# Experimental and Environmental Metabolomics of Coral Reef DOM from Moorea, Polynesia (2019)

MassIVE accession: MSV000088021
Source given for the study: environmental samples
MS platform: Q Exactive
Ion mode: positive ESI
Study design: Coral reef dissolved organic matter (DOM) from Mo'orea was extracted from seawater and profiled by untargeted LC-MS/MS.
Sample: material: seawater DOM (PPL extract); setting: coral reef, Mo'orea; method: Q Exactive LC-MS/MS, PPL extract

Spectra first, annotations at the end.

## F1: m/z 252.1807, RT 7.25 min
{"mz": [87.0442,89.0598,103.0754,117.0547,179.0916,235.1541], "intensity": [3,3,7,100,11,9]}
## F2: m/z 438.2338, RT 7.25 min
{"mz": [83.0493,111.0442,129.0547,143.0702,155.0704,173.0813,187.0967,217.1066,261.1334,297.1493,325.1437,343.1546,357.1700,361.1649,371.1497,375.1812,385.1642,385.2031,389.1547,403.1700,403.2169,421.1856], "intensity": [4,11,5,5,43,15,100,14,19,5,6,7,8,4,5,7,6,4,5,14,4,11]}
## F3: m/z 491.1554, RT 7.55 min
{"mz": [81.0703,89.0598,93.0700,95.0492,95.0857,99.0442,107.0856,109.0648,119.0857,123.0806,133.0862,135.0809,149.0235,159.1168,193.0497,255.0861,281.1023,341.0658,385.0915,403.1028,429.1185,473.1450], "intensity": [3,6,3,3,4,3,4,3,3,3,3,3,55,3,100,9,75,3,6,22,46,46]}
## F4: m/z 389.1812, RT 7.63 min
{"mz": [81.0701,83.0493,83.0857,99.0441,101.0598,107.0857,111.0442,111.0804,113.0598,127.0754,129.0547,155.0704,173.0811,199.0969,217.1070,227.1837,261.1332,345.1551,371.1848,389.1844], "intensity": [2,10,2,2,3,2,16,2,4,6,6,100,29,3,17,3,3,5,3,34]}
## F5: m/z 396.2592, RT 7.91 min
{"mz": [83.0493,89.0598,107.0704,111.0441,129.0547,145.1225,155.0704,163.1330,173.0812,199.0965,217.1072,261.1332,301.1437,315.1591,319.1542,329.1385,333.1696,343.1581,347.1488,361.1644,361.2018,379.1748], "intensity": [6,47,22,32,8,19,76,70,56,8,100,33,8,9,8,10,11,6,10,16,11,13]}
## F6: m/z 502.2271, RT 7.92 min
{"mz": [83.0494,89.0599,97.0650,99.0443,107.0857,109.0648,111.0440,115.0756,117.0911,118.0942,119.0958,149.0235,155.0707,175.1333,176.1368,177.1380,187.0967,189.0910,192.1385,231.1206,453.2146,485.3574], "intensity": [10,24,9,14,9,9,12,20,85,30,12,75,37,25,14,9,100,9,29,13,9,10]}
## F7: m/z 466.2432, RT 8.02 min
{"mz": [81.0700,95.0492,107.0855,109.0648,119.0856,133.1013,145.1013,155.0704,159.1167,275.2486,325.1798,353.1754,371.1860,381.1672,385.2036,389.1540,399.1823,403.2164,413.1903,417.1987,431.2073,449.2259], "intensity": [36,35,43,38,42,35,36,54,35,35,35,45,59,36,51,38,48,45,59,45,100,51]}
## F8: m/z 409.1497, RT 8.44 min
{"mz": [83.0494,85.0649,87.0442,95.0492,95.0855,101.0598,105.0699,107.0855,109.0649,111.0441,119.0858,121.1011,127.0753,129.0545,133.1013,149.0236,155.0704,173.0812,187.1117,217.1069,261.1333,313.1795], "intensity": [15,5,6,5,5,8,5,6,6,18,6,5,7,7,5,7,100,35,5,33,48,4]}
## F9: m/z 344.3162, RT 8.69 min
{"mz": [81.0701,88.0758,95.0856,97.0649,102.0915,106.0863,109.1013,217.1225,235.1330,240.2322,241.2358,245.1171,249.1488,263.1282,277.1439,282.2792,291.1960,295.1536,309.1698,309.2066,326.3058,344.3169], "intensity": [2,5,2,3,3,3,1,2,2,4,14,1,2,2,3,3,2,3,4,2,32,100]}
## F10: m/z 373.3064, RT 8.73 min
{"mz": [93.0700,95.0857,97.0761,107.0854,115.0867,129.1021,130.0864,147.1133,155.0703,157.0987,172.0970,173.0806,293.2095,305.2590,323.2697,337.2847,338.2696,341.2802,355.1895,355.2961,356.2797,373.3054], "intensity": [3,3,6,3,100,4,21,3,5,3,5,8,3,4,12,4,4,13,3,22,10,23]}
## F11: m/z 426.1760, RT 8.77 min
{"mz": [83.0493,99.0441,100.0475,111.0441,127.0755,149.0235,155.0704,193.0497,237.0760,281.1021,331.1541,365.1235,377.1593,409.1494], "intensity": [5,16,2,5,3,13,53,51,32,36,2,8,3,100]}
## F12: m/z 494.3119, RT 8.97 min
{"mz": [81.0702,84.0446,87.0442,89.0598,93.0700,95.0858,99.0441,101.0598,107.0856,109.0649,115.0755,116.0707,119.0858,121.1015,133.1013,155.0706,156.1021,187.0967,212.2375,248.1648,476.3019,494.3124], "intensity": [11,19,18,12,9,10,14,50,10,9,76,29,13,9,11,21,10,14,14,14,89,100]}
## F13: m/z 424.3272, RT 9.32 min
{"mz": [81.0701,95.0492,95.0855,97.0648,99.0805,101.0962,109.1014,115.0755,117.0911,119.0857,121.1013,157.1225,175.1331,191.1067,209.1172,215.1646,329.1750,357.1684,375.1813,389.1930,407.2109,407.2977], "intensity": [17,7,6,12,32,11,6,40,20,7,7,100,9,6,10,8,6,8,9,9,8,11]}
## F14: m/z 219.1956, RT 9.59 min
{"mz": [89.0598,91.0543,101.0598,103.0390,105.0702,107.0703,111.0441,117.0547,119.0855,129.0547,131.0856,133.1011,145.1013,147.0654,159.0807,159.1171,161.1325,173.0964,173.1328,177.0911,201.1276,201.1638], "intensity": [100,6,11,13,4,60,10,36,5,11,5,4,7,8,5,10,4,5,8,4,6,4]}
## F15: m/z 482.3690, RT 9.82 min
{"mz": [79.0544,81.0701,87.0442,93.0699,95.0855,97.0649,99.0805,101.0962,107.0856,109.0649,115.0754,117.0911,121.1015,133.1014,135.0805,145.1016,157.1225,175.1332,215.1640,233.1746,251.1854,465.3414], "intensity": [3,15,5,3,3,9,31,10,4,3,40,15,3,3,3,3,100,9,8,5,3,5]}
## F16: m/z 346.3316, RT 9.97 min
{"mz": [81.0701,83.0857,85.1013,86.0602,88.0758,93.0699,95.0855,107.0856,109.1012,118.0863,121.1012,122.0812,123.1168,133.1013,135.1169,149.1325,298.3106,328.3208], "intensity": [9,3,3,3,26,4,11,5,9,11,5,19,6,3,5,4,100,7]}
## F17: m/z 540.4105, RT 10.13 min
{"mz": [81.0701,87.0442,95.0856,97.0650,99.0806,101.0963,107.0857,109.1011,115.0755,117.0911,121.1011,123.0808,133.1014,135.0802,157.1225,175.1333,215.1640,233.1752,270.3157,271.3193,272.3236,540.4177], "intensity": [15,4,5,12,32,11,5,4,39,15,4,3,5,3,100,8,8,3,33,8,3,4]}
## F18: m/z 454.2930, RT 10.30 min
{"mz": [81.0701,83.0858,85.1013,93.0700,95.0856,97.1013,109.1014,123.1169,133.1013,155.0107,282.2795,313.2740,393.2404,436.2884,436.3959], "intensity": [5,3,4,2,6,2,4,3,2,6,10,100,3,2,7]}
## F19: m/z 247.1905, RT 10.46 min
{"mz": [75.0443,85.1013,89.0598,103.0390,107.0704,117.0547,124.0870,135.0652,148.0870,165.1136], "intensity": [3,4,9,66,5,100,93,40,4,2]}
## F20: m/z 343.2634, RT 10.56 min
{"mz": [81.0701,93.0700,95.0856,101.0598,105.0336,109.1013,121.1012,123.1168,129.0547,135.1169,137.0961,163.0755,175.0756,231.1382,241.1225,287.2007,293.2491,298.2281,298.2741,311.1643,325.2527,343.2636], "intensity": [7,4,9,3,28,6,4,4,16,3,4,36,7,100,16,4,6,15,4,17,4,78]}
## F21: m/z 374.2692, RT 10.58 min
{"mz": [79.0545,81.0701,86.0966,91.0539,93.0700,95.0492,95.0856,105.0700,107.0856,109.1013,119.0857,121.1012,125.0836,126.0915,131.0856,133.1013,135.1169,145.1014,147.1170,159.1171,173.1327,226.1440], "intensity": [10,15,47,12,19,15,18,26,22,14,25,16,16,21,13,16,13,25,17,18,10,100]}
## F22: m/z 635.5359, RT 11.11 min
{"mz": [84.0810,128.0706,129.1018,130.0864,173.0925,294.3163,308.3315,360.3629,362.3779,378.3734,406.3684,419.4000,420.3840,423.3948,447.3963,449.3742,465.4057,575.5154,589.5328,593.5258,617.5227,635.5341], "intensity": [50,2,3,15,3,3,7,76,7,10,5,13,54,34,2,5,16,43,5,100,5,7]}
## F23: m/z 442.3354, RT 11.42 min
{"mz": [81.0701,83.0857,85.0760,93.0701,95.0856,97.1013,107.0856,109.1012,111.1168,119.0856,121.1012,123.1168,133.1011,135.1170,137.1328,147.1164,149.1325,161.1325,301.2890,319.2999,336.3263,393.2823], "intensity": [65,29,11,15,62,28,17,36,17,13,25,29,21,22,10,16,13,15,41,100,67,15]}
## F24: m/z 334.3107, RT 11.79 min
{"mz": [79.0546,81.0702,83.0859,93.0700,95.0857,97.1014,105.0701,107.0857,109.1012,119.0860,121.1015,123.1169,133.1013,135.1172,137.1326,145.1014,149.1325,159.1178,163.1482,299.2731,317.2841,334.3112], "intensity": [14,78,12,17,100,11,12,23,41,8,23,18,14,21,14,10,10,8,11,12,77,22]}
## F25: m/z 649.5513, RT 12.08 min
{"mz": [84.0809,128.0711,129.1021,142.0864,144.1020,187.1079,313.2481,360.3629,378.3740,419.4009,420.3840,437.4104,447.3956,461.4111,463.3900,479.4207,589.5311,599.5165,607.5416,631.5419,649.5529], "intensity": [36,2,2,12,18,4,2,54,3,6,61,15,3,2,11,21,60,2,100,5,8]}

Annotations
F1 (252.1807): Ion formula C11H26NO5+; adduct and structure open. Likely class: Carboxylic acids and derivatives.
F2 (438.2338): C19H36NO10+; most likely C19H32O10 as [M+NH4]+. No structure assigned. Likely class: Carboxylic acids and derivatives.
F3 (491.1554): Fragment formulas: 281.1023 C14H17O6+, 193.0497 C10H9O4+, 149.0235 C8H5O3+. Ion formula C24H27O11+; adduct and structure open. Confidence 0.99.
F4 (389.1812): Ion formula C18H29O9+; adduct and structure open. Likely class: Carboxylic acids and derivatives. Confidence 0.99.
F5 (396.2592): C18H38NO8+; most likely C18H34O8 as [M+NH4]+. No structure assigned. Confidence 0.97.
Chance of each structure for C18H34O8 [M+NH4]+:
- 0.19 CCCCOCCOCCOC(=O)CCCCC(=O)OCCOCCO (in silico)
- 0.81 none of these
F6 (502.2271): Ion formula C23H36NO11+; adduct and structure open. Likely class: Carboxylic acids and derivatives.
F7 (466.2432): C24H36NO8+; most likely C24H32O8 as [M+NH4]+. No structure assigned.
F8 (409.1497): Ion formula C20H25O9+; adduct and structure open. Confidence 0.98.
F9 (344.3162): Ion formula C20H42NO3+; adduct and structure open. Confidence 1.00.
F10 (373.3064): C20H41N2O4+; most likely C20H40N2O4 as [M+H]+. No structure assigned. Likely class: Carboxylic acids and derivatives.
Chance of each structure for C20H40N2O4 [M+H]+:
- 0.06 CCCCCCCCCCCCC(O)CC(=O)NC(CCCN)C(=O)O (in silico)
- 0.94 none of these
F11 (426.1760): Peaks explained: 409.1494 C20H25O9+, 155.0704 C8H11O3+. C20H28NO9+; most likely C20H24O9 as [M+NH4]+. No structure assigned. Confidence 0.93.
Chance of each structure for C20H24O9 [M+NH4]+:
- 0.10 O=C1CCCCC(=O)OCCOC(=O)c2cccc(c2)C(=O)OCCOCCO1
- 0.05 O=C1CCCCC(=O)OCCOC(=O)c2ccccc2C(=O)OCCOCCO1
- 0.85 none of these
F12 (494.3119): Main product ions: 476.3019 C27H42NO6+, 116.0707 C5H10NO2+, 115.0755 C6H11O2+, 101.0598 C5H9O2+. Ion formula C27H44NO7+; adduct and structure open. Confidence 0.96.
F13 (424.3272): C21H46NO7+; most likely C21H42O7 as [M+NH4]+. No structure assigned. Likely class: Organooxygen compounds.
Chance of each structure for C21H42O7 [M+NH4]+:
- 0.41 C=CCOCC(C)OCC(C)OCC(C)OCC(C)OCC(C)OCC(C)O
- 0.59 none of these
F14 (219.1956): C12H27O3+; most likely C12H26O3 as [M+H]+. No structure assigned.
F15 (482.3690): C24H52NO8+; most likely C24H48O8 as [M+NH4]+. No structure assigned. Confidence 0.94.
F16 (346.3316): Ion formula C20H44NO3+; adduct and structure open. Likely class: Organonitrogen compounds.
Chance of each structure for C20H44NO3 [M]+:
- 0.18 CCCCCCCCCCCCCCCC[N+](O)(CCO)CCO (in silico)
- 0.82 none of these
F17 (540.4105): Main product ions: 270.3157 C18H40N+, 157.1225 C9H17O2+, 117.0911 C6H13O2+, 115.0755 C6H11O2+, 99.0806 C6H11O+, 81.0701 C6H9+. Ion formula C27H58NO9+; adduct and structure open. Confidence 0.99.
F18 (454.2930): lysophosphatidylethanolamine; LPE 16:0; C21H44NO7P; [M+H]+.
F19 (247.1905): C13H27O4+; most likely C13H26O4 as [M+H]+. No structure assigned.
F20 (343.2634): Ion formula C23H35O2+; adduct and structure open.
F21 (374.2692): No confident match or formula.
F22 (635.5359): Ion formula probably C38H71N2O5+.
F23 (442.3354): Formula C25H47NO3S ([M+H]+), rings plus double bonds: 3. No structure assigned.
F24 (334.3107): Assigned ions: 317.2841 C22H37O+, 109.1012 C8H13+, 95.0857 C7H11+, 81.0702 C6H9+. Ion formula C22H40NO+; adduct and structure open. Confidence 1.00.
F25 (649.5513): Ion formula probably C39H73N2O5+.
